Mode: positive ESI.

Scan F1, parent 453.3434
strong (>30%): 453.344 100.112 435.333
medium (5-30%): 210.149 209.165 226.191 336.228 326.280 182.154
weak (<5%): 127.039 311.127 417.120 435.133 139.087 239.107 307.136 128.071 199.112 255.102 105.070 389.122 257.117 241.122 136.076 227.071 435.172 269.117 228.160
Composition C24H45N4O4+; not identified further. Retention time: 6.4 min.
Peaks:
100.112 C6H14N+
105.070 C8H9+
127.039 C6H7O3+
128.071 C6H10NO2+
136.076 C8H10NO+
139.087 C7H11N2O+
182.154 C11H20NO+
199.112 C14H15O+
209.165 C12H21N2O+
210.149 C12H20NO2+
226.191 C12H24N3O+
227.071 C14H11O3+
228.160 C12H22NO3+
239.107 C16H15O2+
241.122 C16H17O2+
326.280 C18H36N3O2+
336.228 C18H30N3O3+
435.333 C24H43N4O3+
453.344 C24H45N4O4+ precursor

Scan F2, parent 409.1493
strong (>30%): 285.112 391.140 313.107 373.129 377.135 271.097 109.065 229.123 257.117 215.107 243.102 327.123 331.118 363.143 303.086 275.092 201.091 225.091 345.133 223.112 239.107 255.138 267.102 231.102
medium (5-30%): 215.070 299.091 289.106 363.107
C20H25O9+; most likely C20H24O9 as [M+H]+. No structure assigned. Retention time: 6.5 min.
Ranked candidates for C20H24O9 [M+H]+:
0.11 COC(=O)C(C)C1OC(=O)C=C2C1C(O)C1OC(=O)C3(C)C(O)C4OC4C2(C)C13 (in silico)
0.07 CC1C(=O)OC2C(O)C34C5CC(C(C)(C)C)C36CC(=O)OC6OC4(C(=O)O5)C12O
0.82 none of these
Peaks:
109.065 C7H9O+
201.091 C13H13O2+
215.070 C13H11O3+
215.107 C14H15O2+
223.112 C16H15O+
225.091 C15H13O2+
229.123 C15H17O2+
231.102 C14H15O3+
239.107 C16H15O2+
243.102 C15H15O3+
255.138 C17H19O2+
257.117 C16H17O3+
267.102 C17H15O3+
271.097 C16H15O4+
275.092 C15H15O5+
285.112 C17H17O4+
289.106 C16H17O5+
299.091 C17H15O5+
303.086 C16H15O6+
313.107 C18H17O5+
327.123 C19H19O5+
331.118 C18H19O6+
345.133 C19H21O6+
363.107 C18H19O8+
363.143 C19H23O7+
373.129 C20H21O7+

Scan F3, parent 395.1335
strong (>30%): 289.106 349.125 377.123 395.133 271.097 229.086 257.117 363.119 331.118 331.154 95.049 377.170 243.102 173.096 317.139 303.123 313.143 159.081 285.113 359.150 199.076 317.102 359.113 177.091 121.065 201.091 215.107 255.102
C19H23O9+; most likely C19H22O9 as [M+H]+. No structure assigned. Retention time: 6.5 min.
Ranked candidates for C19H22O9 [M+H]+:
0.08 Podolactone B, CC(O)(CO)C1OC(=O)C=C2C3(C)C4OC4C(O)C4(C)C(=O)OC(C43)C3OC231
0.05 CC1=CC(=O)C(O)C2(C)C1CC1OC(=O)C(O)C34OC3C(O)C3(O)OCC14C32
0.87 none of these
Peaks:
95.049 C6H7O+
121.065 C8H9O+
159.081 C11H11O+
173.096 C12H13O+
177.091 C11H13O2+
199.076 C13H11O2+
201.091 C13H13O2+
215.107 C14H15O2+
229.086 C14H13O3+
243.102 C15H15O3+
255.102 C16H15O3+
257.117 C16H17O3+
271.097 C16H15O4+
285.113 C17H17O4+
289.106 C16H17O5+
303.123 C17H19O5+
317.102 C17H17O6+
317.139 C18H21O5+
331.118 C18H19O6+
359.113 C19H19O7+
377.123 C19H21O8+
395.133 C19H23O9+ precursor

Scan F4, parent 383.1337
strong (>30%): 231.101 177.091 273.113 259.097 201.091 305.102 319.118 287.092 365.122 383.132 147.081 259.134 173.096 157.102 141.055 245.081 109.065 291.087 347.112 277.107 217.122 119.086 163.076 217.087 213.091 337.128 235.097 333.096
C18H23O9+; most likely C18H22O9 as [M+H]+. No structure assigned. Retention time: 6.4 min.
Peaks:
109.065 C7H9O+
119.086 C9H11+
141.055 C7H9O3+
147.081 C10H11O+
157.102 C12H13+
163.076 C10H11O2+
173.096 C12H13O+
177.091 C11H13O2+
201.091 C13H13O2+
213.091 C14H13O2+
217.087 C13H13O3+
217.122 C14H17O2+
231.101 C14H15O3+
235.097 C13H15O4+
245.081 C14H13O4+
259.097 C15H15O4+
259.134 C16H19O3+
273.113 C16H17O4+
277.107 C15H17O5+
287.092 C16H15O5+
291.087 C15H15O6+
305.102 C16H17O6+
319.118 C17H19O6+
333.096 C17H17O7+
337.128 C17H21O7+
347.112 C18H19O7+
365.122 C18H21O8+
383.132 C18H23O9+ precursor

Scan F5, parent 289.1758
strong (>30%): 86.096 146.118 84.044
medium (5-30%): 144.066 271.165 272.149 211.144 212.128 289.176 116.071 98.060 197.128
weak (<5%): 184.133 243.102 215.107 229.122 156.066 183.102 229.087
C13H25N2O5+; most likely C13H24N2O5 as [M+H]+. No structure assigned. Retention time: 6.4 min.
Ranked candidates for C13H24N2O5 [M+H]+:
0.13 COC(=O)C(N)CCC(=O)NC(CC(C)C)C(=O)OC (in silico)
0.87 none of these
Peaks:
84.044 C4H6NO+
86.096 C5H12N+
98.060 C5H8NO+
116.071 C5H10NO2+
144.066 C6H10NO3+
146.118 C7H16NO2+
197.128 C10H17N2O2+
211.144 C11H19N2O2+
212.128 C11H18NO3+
271.165 C13H23N2O4+
272.149 C13H22NO5+
289.176 C13H25N2O5+ precursor

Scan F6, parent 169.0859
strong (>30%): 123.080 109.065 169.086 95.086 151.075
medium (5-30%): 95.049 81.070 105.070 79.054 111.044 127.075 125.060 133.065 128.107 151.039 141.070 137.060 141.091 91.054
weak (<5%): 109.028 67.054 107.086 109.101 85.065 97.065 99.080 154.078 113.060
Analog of Terrein (CCCC1CC(=O)C(=O)C1=O); mass difference +14.0157, +CH2. So [M+H]+ of C9H12O3. The link is tentative. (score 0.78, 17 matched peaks). Retention time: 6.5 min.
Peaks:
67.054 C5H7+
79.054 C6H7+
81.070 C6H9+
85.065 C5H9O+
91.054 C7H7+
95.049 C6H7O+
95.086 C7H11+
97.065 C6H9O+
105.070 C8H9+
107.086 C8H11+
109.028 C6H5O2+
109.065 C7H9O+
111.044 C6H7O2+
123.080 C8H11O+
125.060 C7H9O2+
127.075 C7H11O2+
133.065 C9H9O+
137.060 C8H9O2+
141.091 C8H13O2+
151.075 C9H11O2+
169.086 C9H13O3+ precursor

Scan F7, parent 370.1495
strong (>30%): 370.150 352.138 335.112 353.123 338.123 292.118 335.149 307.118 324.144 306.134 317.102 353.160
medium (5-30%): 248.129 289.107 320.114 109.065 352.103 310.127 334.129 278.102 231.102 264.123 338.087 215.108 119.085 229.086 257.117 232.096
Composition C17H24NO8+; not identified further. Retention time: 6.4 min.
Peaks:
109.065 C7H9O+
119.085 C9H11+
215.108 C14H15O2+
229.086 C14H13O3+
231.102 C14H15O3+
248.129 C14H18NO3+
257.117 C16H17O3+
264.123 C14H18NO4+
278.102 C14H16NO5+
289.107 C16H17O5+
292.118 C15H18NO5+
306.134 C16H20NO5+
307.118 C16H19O6+
317.102 C17H17O6+
320.114 C16H18NO6+
324.144 C16H22NO6+
334.129 C17H20NO6+
335.112 C17H19O7+
338.123 C16H20NO7+
352.138 C17H22NO7+
353.123 C17H21O8+
370.150 C17H24NO8+ precursor

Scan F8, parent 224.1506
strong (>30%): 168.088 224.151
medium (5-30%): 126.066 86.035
C10H18N5O+; most likely C10H17N5O as [M+H]+. No structure assigned. Retention time: 6.4 min.
Ranked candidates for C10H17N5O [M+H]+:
0.49 CC(C)(C)Nc1nc(NC2CC2)nc(=O)[nH]1
0.04 C=CCOc1nc(N)nc(NC(C)(C)C)n1 (in silico)
0.47 none of these
Peaks:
126.066 C5H8N3O+
168.088 C6H10N5O+
224.151 C10H18N5O+ precursor

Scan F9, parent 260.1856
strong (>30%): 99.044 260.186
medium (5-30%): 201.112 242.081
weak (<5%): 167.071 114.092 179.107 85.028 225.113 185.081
Composition C13H26NO4+; not identified further. Retention time: 6.6 min.
Ranked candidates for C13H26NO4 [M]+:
0.08 [4-carboxy-3-(3-methylbutanoyloxy)butyl]-trimethylazanium, CC(C)CC(=O)OC(CC[N+](C)(C)C)CC(=O)O
0.05 (4-carboxy-3-pentanoyloxybutyl)-trimethylazanium, CCCCC(=O)OC(CC[N+](C)(C)C)CC(=O)O
0.87 none of these
Peaks:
99.044 C5H7O2+
201.112 C10H17O4+
260.186 C13H26NO4+ precursor

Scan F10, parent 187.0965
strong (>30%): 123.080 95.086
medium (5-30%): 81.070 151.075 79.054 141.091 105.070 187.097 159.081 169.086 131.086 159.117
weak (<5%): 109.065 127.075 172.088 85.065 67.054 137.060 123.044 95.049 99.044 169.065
C9H15O4+; most likely C9H14O4 as [M+H]+. No structure assigned. Retention time: 6.5 min.
Peaks:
79.054 C6H7+
81.070 C6H9+
95.086 C7H11+
105.070 C8H9+
109.065 C7H9O+
123.080 C8H11O+
127.075 C7H11O2+
141.091 C8H13O2+
151.075 C9H11O2+
169.086 C9H13O3+
187.097 C9H15O4+ precursor

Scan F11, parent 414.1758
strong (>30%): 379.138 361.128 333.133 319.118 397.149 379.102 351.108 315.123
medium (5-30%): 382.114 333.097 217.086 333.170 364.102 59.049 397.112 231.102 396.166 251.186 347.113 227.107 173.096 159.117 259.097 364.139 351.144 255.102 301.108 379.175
Composition C19H28NO9+; not identified further. Retention time: 6.5 min.
Peaks:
59.049 C3H7O+
159.117 C12H15+
173.096 C12H13O+
217.086 C13H13O3+
227.107 C15H15O2+
231.102 C14H15O3+
255.102 C16H15O3+
301.108 C17H17O5+
315.123 C18H19O5+
319.118 C17H19O6+
333.097 C17H17O7+
333.133 C18H21O6+
347.113 C18H19O7+
351.108 C17H19O8+
351.144 C18H23O7+
361.128 C19H21O7+
364.139 C18H22NO7+
379.138 C19H23O8+
396.166 C19H26NO8+
397.149 C19H25O9+

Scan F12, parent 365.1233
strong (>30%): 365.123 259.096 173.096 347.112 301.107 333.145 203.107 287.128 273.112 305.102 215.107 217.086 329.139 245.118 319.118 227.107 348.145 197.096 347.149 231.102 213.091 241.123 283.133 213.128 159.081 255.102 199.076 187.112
Composition C18H21O8+; not identified further. Retention time: 6.6 min.
Peaks:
159.081 C11H11O+
173.096 C12H13O+
187.112 C13H15O+
197.096 C14H13O+
199.076 C13H11O2+
203.107 C13H15O2+
213.091 C14H13O2+
213.128 C15H17O+
215.107 C14H15O2+
217.086 C13H13O3+
227.107 C15H15O2+
231.102 C14H15O3+
241.123 C16H17O2+
245.118 C15H17O3+
255.102 C16H15O3+
259.096 C15H15O4+
273.112 C16H17O4+
287.128 C17H19O4+
301.107 C17H17O5+
305.102 C16H17O6+
319.118 C17H19O6+
347.112 C18H19O7+
365.123 C18H21O8+ precursor

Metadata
Listed for the study as a whole: Synechococcus, environmental samples
Mass spectrometer: Q Exactive
Preparation in this study: Positive mode LC-MS/MS on a Q Exactive; marine dissolved organic matter and algal extracts.
Method: positive mode MS/MS, Q Exactive
Dataset: DOM Interlab-LCMS 2021 - lab22
Tags: interlab study, DOM
Accession: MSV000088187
